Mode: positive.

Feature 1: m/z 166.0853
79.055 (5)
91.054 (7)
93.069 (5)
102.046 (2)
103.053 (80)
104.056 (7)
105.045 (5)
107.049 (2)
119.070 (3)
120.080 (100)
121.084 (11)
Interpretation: Phenylalanine, C9H11NO2, [M+H]+, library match (level 2). SMILES NC(Cc1ccccc1)C(=O)O. Class: Organic acids and derivatives > Carboxylic acids and derivatives. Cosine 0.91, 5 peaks. It comes off at 0.5 min.
Peak assignments: 79.055 C6H7+ (piece *c1ccccc1) | 91.054 C7H7+ benzyl/tropylium | 93.069 C7H9+ (piece *Cc1ccccc1) | 103.053 C8H7+ loss of CH5NO2

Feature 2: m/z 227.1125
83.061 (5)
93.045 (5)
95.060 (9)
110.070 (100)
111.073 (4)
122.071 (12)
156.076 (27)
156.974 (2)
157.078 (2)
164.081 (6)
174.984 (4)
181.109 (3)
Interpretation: C9H14N4O3, seen as [M+H]+. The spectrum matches Carnosine, NCCC(O)=NC(Cc1cnc[nH]1)C(=O)O (MSI level 2). Compound class: Organic acids and derivatives / Peptidomimetics. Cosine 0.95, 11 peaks. It comes off at 0.2 min.
Peak assignments: 83.061 C4H7N2+ (piece *Cc1cnc[nH]1) | 93.045 C5H5N2+ loss of C4H10N2O3 | 95.060 C5H7N2+ loss of C4H8N2O3 | 110.070 C5H8N3+ histidine immonium | 122.071 C6H8N3+ loss of C3H7NO3 | 156.076 C6H10N3O2+ loss of C3H5NO | 164.081 C8H10N3O+ loss of CH5NO2 | 181.109 C8H13N4O+ loss of CH2O2

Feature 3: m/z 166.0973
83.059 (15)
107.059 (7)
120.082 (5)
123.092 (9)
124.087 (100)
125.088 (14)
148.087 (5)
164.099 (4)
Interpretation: C8H12N3O+; most likely C8H11N3O as [M+H]+. No structure assigned. Class: Organonitrogen compounds. Confidence 0.96. It comes off at 12.1 min.
Peak assignments: 83.059 C4H7N2+ loss of C4H5NO | 107.059 C6H7N2+ loss of C2H5NO | 123.092 C7H11N2+ loss of HNCO | 124.087 C6H10N3+ loss of C2H2O | 148.087 C8H10N3+ loss of H2O
Possible structures for C8H11N3O [M+H]+ (probability): N-(4,6-dimethylpyrimidin-2-yl)acetamide, CC(=O)Nc1nc(C)cc(C)n1: 5% | N-(2,5-dimethylpyrimidin-4-yl)acetamide, CC(=O)Nc1nc(C)ncc1C (in silico): 5% | something else: 90%

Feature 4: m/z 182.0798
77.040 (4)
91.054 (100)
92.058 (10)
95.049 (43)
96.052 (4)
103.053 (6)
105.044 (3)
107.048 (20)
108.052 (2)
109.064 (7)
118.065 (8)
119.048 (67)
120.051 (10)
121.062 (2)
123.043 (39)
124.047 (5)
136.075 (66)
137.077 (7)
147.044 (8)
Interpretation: Tyrosine, C9H11NO3, [M+H]+, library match (level 2). SMILES NC(Cc1ccc(O)cc1)C(=O)O. (Organic acids and derivatives / Carboxylic acids and derivatives). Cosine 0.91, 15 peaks. It comes off at 0.3 min.
Peak assignments: 91.054 C7H7+ benzyl/tropylium | 95.049 C6H7O+ (piece *c1ccc(O)cc1) | 103.053 C8H7+ loss of CH5NO3 | 107.048 C7H7O+ hydroxybenzyl | 109.064 C7H9O+ (piece *Cc1ccc(O)cc1) | 118.065 C8H8N+ loss of CH2O2 + H2O | 119.048 C8H7O+ loss of CH5NO2 | 123.043 C7H7O2+ loss of C2H5NO | 147.044 C9H7O2+ loss of H2O + NH3

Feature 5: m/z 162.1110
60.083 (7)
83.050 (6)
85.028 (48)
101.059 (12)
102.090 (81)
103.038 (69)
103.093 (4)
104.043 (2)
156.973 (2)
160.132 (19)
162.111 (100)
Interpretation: Ion formula C7H16NO3+; adduct and structure open. Confidence 1.00. It comes off at 0.2 min.
Peak assignments: 83.050 C5H7O+ loss of C2H9NO2 | 85.028 C4H5O2+ loss of C3H11NO | 101.059 C5H9O2+ loss of C2H7NO | 102.090 C5H12NO+ loss of C2H4O2 | 103.038 C4H7O3+ loss of C3H9N | 162.111 C7H16NO3+ (precursor)

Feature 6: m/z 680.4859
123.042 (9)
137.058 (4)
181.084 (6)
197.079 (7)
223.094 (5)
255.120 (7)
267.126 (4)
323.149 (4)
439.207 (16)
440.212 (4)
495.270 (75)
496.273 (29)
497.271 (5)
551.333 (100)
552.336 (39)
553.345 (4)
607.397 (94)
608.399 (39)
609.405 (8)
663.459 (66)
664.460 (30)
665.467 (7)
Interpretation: C40H67NNaO6+ fits the precursor and fragments; [M+Na]+ of C40H67NO6. Structure not assigned. It comes off at 11.2 min.
Peak assignments: 123.042 C5H8NaO2+ | 137.058 C6H10NaO2+ | 197.079 C10H13O4+ | 323.149 C17H23O6+ | 439.207 C24H32NaO6+ | 495.270 C28H40NaO6+ loss of C12H27N | 551.333 C32H48NaO6+ loss of C8H19N | 553.345 C32H50NaO6+ loss of C8H17N | 607.397 C36H56NaO6+ loss of C4H11N | 609.405 C36H58NaO6+ loss of C4H9N | 663.459 C40H64NaO6+ loss of NH3

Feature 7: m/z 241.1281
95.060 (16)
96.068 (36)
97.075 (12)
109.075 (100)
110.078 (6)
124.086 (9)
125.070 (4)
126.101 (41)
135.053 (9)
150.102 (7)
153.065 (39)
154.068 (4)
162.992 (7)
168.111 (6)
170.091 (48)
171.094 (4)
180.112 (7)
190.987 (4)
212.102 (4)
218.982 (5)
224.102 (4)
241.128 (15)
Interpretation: [M+H]+ of Anserine (C10H16N4O3); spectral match. c1ncn(C)c1CC(N=C(O)CCN)C(=O)O. (Organic acids and derivatives / Peptidomimetics). It comes off at 0.2 min.
Peak assignments: 95.060 C5H7N2+ (piece *Cc1cncn1C) | 97.075 C5H9N2+ (piece *Cc1cncn1C) | 109.075 C6H9N2+ loss of C4H8N2O3 | 124.086 C6H10N3+ loss of C4H7NO3 | 125.070 C6H9N2O+ loss of C4H8N2O2 | 126.101 C6H12N3+ loss of C4H5NO3 | 135.053 C7H7N2O+ loss of C3H10N2O2 | 150.102 C8H12N3+ loss of C2H5NO3 | 153.065 C7H9N2O2+ (piece *C(Cc1cncn1C)C(=O)O) | 168.111 C8H14N3O+ loss of C2H3NO2 | 170.091 C7H12N3O2+ loss of C3H5NO | 180.112 C9H14N3O+ loss of CH3NO2 | 212.102 C9H14N3O3+ loss of CH3N | 224.102 C10H14N3O3+ loss of NH3 | 241.128 C10H17N4O3+ (precursor)

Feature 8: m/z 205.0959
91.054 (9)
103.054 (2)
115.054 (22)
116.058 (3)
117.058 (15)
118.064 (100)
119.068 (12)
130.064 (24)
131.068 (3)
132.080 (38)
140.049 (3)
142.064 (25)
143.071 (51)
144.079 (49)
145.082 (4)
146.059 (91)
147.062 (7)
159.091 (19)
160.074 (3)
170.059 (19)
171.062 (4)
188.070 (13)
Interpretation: [M+H]+, C11H12N2O2, NC(Cc1c[nH]c2ccccc12)C(=O)O, Tryptophan [level 2]. Compound class: Organoheterocyclic compounds > Indoles and derivatives. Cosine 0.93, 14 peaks. It comes off at 1.0 min.
Peak assignments: 91.054 C7H7+ loss of C4H6N2O2 | 115.054 C9H7+ loss of C2H6N2O2 | 118.064 C8H8N+ (piece *c1c[nH]c2ccccc12) | 132.080 C9H10N+ (piece *Cc1c[nH]c2ccccc12) | 142.064 C10H8N+ loss of CH5NO2 | 144.079 C10H10N+ loss of CH3NO2 | 146.059 C9H8NO+ loss of C2H5NO | 170.059 C11H8NO+ loss of H2O + NH3 | 188.070 C11H10NO2+ loss of NH3

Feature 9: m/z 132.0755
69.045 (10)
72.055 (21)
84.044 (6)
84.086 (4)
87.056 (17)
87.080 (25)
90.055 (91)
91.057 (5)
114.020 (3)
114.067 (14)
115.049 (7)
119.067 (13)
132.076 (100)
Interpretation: Level 2: Creatine | C4H9N3O2 | [M+H]+ | CN(CC(=O)O)C(=N)N. Belongs to Organic acids and derivatives > Carboxylic acids and derivatives. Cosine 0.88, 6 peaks. It comes off at 0.3 min.
Peak assignments: 69.045 C3H5N2+ loss of CH5NO2 | 87.056 C3H7N2O+ loss of CH3NO | 90.055 C3H8NO2+ loss of CH2N2 | 132.076 C4H10N3O2+ (precursor)

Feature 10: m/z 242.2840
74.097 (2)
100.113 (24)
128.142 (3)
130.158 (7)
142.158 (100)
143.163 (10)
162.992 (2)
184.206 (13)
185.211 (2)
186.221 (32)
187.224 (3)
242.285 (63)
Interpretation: Best structure, with high confidence: Tetrabutylammonium, CCCC[N+](CCCC)(CCCC)CCCC (C16H36N, [M]+). Class: Organonitrogen compounds. Confidence 0.97. It comes off at 12.1 min.
Peak assignments: 100.113 C6H14N+ loss of C10H22 | 130.158 C8H20N+ loss of C8H16 | 142.158 C9H20N+ loss of C7H16 | 184.206 C12H26N+ loss of C4H10 | 186.221 C12H28N+ loss of C4H8 | 242.285 C16H36N+ (precursor)
Possible structures for C16H36N [M]+ (probability): Tetrabutylammonium, CCCC[N+](CCCC)(CCCC)CCCC: 97% | something else: 3%

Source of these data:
Species: Rattus sp.
Mass spectrometer: maXis
Preparation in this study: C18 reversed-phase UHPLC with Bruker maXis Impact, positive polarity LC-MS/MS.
Material: pelvic floor muscle
Project: Rat Pelvic Floor Muscles Test Dataset Upload 2
